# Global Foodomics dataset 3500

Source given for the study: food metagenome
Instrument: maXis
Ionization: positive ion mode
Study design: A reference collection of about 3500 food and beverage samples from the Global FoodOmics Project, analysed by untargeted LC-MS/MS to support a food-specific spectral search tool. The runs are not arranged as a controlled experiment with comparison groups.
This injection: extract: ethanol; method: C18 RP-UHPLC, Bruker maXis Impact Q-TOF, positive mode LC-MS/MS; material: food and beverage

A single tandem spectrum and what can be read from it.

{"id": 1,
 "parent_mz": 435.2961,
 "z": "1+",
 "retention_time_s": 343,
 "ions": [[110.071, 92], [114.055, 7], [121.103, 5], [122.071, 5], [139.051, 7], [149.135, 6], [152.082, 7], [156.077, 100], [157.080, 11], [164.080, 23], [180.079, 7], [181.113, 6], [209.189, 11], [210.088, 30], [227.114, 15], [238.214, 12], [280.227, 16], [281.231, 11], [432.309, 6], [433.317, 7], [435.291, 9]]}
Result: Ion C23H39N4O4+, likely [M+H]+ of C23H38N4O4; structure open. Confidence 0.91.
Peaks: 435.291 C23H39N4O4+ (precursor); 280.227 C17H30NO2+; 227.114 C9H15N4O3+; 210.088 C9H12N3O3+; 209.189 C14H25O+; 156.077 C6H10N3O2+; 152.082 C7H10N3O+; 139.051 C6H7N2O2+; 122.071 C6H8N3+; 114.055 C5H8NO2+; 110.071 C5H8N3+
